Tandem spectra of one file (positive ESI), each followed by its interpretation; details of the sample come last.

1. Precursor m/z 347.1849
179.0694 345 C10H11O3+
191.0691 999 C11H11O3+
192.0714 89
203.0686 104 C12H11O3+
205.0852 214 C12H13O3+
219.0976 75
229.0846 124 C14H13O3+
247.0955 519 C14H15O4+
248.0992 77
255.0994 87
269.1161 697 C17H17O3+ loss of C3H10O2
270.1179 146
285.1449 76 C18H21O3+ loss of C2H6O2
287.1246 80 C17H19O4+ loss of C3H8O
311.1629 818 C20H23O3+ loss of 2 H2O
312.1665 117
329.1747 529 C20H25O4+ loss of H2O
330.1761 102
Annotation: Likely formula C20H26O5 ([M+H]+, ion C20H27O5+). tR 328 s.
Candidates for C20H26O5 [M+H]+, with the chance of each: CCCc1cc2c(c(O)c1C(=O)O)C1C=C(CO)CCC1C(C)(C)O2, p=18%; C=C(C)C1CCC(CO)=CC1c1c(O)cc(CCC)c(C(=O)O)c1O, p=9%; C=C(C)C1CCC(C)(O)C2Oc3cc(CCC)c(C(=O)O)c(O)c3C12 (in silico), p=6%; C=C(C)C1CCC(C)(O)C2Oc3c(C(=O)O)c(CCC)cc(O)c3C12 (in silico), p=5%; not listed, p=62%

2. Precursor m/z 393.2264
207.1009 191 C12H15O3+
213.0922 83
219.1007 999 C13H15O3+
220.1044 156
279.1390 73
297.1481 319 C19H21O3+ loss of C3H12O3
299.1634 260 C19H23O3+ loss of C3H10O3
313.1780 114 C20H25O3+ loss of C2H8O3
315.1561 67 C19H23O4+ loss of C3H10O2
327.1582 109 C20H23O4+ loss of C2H10O2
337.1830 74
339.1949 582 C22H27O3+ loss of 3 H2O
340.2018 91
355.1893 168
357.2046 842 C22H29O4+ loss of 2 H2O
358.2078 229
373.2007 449
375.2147 95 C22H31O5+ loss of H2O
Annotation: The ion is C22H33O6+. tR 333 s.

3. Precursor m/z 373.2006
201.0903 67 C13H13O2+
207.1010 106 C12H15O3+
219.1011 999 C13H15O3+
220.1058 122
247.0960 233 C14H15O4+
249.1113 101 C14H17O4+
253.1199 84 C17H17O2+
271.1326 106 C17H19O3+
285.1492 77
297.1490 135 C19H21O3+ loss of C3H8O2
313.1783 403 C20H25O3+ loss of C2H4O2
314.1835 75
337.1820 114
353.1754 75
355.1907 234 C22H27O4+ loss of H2O
356.1935 117
357.2016 122
373.2033 242
Annotation: The ion is C22H29O5+. tR 339 s.

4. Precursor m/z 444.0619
123.0776 360 C6H9N3+•
124.0864 272 C6H10N3+
156.0114 136 C6H6NO2S+
165.9786 275
166.9847 151 C7H5NS2+•
204.0441 260
213.1132 861 C12H13N4+
214.1197 616 C12H14N4+•
224.0412 189 C10H12N2S2+•
225.0461 305
257.0189 999
258.0240 386
259.0320 342
273.0148 321
278.0825 908 C12H14N4O2S+•
279.0840 147
347.1179 205 C19H17N5S+•
444.0626 299 precursor
Annotation: Likely formula C19H17N5O2S3 ([M+H]+, ion C19H18N5O2S3+). tR 340 s.
Candidates for C19H17N5O2S3 [M+H]+, with the chance of each: Cc1cc(C)nc(NS(=O)(=O)c2ccc(NSc3nc4ccccc4s3)cc2)n1 (in silico), p=14%; not listed, p=86%

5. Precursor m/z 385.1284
219.0635 22
298.0481 38
313.0707 319 C17H13O6+ loss of C4H8O
314.0730 40
324.0984 34
325.0701 66 C18H13O6+ loss of C3H8O
325.1051 21
334.0833 59
337.0691 38
338.0764 36
339.0845 36
349.1064 42 C21H17O5+ loss of 2 H2O
352.0935 375 C20H16O6+•
353.0993 72
367.1174 999 C21H19O6+ loss of H2O
368.1194 229
369.1261 37
385.1276 171 precursor
Annotation: Likely formula C21H20O7 ([M+H]+, ion C21H21O7+). Class: Isoflavonoids. tR 341 s.

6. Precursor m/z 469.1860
298.0453 48
301.0708 26
313.0697 999 C17H13O6+
314.0739 190
325.0713 73 C18H13O6+
327.0848 57 C18H15O6+
351.0874 42
353.1036 28
365.1016 30
367.0809 164 C20H15O7+
368.0857 37
377.1006 71
378.1089 32
391.1159 92 C23H19O6+ loss of C3H10O2
392.1201 34
433.1649 135 C26H25O6+ loss of 2 H2O
434.1690 46
469.1893 39
Annotation: Likely formula C26H28O8 ([M+H]+, ion C26H29O8+). tR 344 s.

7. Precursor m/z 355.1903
145.1005 184 C11H13+
173.0953 612 C12H13O+
211.0742 134 C14H11O2+
213.0902 513 C14H13O2+
217.0839 185 C13H13O3+
219.1009 306 C13H15O3+
229.0856 193 C14H13O3+
239.0692 132 C15H11O3+
275.1272 93 C16H19O4+ loss of C6H8
281.1181 121
295.1315 199 C19H19O3+ loss of C3H8O
297.1473 216 C19H21O3+ loss of C3H6O
309.1845 133 C21H25O2+ loss of CH2O2
311.1982 108 C21H27O2+ loss of CO2
327.1584 108 C20H23O4+ loss of C2H4
337.1800 999 C22H25O3+ loss of H2O
338.1820 229
355.1905 236 precursor
Annotation: The ion is C22H27O4+. tR 348 s.

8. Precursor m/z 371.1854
173.0943 400 C12H13O+
207.1017 157 C12H15O3+
219.1009 927 C13H15O3+
227.1062 148 C15H15O2+
255.1012 203 C16H15O3+
257.1166 210 C16H17O3+
295.1325 374 C19H19O3+ loss of C3H8O2
297.1478 334 C19H21O3+ loss of C3H6O2
309.1827 165 C21H25O2+ loss of CH2O3
311.1629 999 C20H23O3+ loss of C2H4O2
312.1649 196
313.1406 252 C19H21O4+ loss of C3H6O
313.1782 505 C20H25O3+ loss of C2H2O2
335.1622 266 C22H23O3+ loss of 2 H2O
337.1801 691
338.1852 175
353.1743 527 C22H25O4+ loss of H2O
355.1902 813
Annotation: The ion is C22H27O5+. tR 356 s.

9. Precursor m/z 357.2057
175.1107 56 C12H15O+
207.1003 185 C12H15O3+
213.0893 75 C14H13O2+
219.1004 999 C13H15O3+
220.1045 145
231.0999 57 C14H15O3+
233.1179 80
241.0858 52 C15H13O3+
245.1163 61 C15H17O3+
247.1319 133 C15H19O3+
257.1151 98 C16H17O3+
259.1312 68 C16H19O3+ loss of C6H10O
275.1264 75 C16H19O4+ loss of C6H10
297.1481 165 C19H21O3+ loss of C3H8O
299.1646 85 C19H23O3+ loss of C3H6O
327.1945 51 C21H27O3+ loss of CH2O
339.1956 246 C22H27O3+ loss of H2O
357.2062 259 precursor
Annotation: The ion is C22H29O4+. tR 360 s.

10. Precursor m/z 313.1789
105.0699 58 C8H9+
119.0853 53 C9H11+
145.1007 56 C11H13+
147.0821 46
179.0681 75 C10H11O3+
191.0696 999 C11H11O3+
192.0704 128
205.0861 101 C12H13O3+
206.0908 51
213.0911 50 C14H13O2+
233.1158 187 C14H17O3+ loss of C6H8
245.1148 49 C15H17O3+ loss of C5H8
257.1161 138 C16H17O3+ loss of C4H8
269.1147 137 C17H17O3+ loss of C3H8
271.1296 67 C17H19O3+ loss of C3H6
297.1543 48
311.1632 75
313.1783 149 precursor
Annotation: The ion is C20H25O3+. tR 368 s.
Candidates, with the chance of each: Cannabidivarinic acid, C=C(C)C1CCC(C)=CC1c1c(O)cc(CCC)c(C(=O)O)c1O as [M+H-H2O]+, p=5%; C=C(C)C1CCC(C)=CC1c1c(O)cc(C=CC(C)=O)cc1O as [M+H]+, p=5%; CCCc1cc2c(c(O)c1C(=O)O)C1C=C(C)CCC1C(C)(C)O2 as [M+H-H2O]+, p=5%; not listed, p=85%

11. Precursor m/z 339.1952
195.0760 83
211.0742 91 C14H11O2+
213.0901 287 C14H13O2+
214.0936 81
219.1014 999 C13H15O3+
220.1042 131
227.1059 136 C15H15O2+
233.1177 106
239.1049 107 C16H15O2+
241.0841 392 C15H13O3+ loss of C7H14
254.0917 138 C16H14O3+•
255.1012 120 C16H15O3+ loss of C6H12
255.1343 89
279.1336 118
283.1320 187 C18H19O3+ loss of C4H8
297.1475 632 C19H21O3+ loss of C3H6
298.1465 147
339.1952 642 precursor
Annotation: The ion is C22H27O3+. tR 370 s.

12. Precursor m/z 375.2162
207.1010 111 C12H15O3+
213.0904 58 C14H13O2+
219.1009 999 C13H15O3+
220.1037 139
233.1159 62 C14H17O3+
241.0851 53
247.0948 72 C14H15O4+
249.1114 55 C14H17O4+
257.1164 50 C16H17O3+
275.1272 133 C16H19O4+
283.1337 55
297.1483 183 C19H21O3+ loss of C3H10O2
313.1798 84 C20H25O3+ loss of C2H6O2
339.1956 263 C22H27O3+ loss of 2 H2O
340.1987 47
355.1901 70
357.2055 289 C22H29O4+ loss of H2O
358.2080 65
Annotation: The ion is C22H31O5+. tR 371 s.

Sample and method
Source given for the study: food metagenome
Instrument: maXis
Study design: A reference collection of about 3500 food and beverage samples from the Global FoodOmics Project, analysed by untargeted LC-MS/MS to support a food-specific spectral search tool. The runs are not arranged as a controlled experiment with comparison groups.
Sample metadata: extract: ethanol; material: food and beverage; method: C18 RP-UHPLC, Bruker maXis Impact Q-TOF, positive mode LC-MS/MS
Project: Global Foodomics dataset 3500
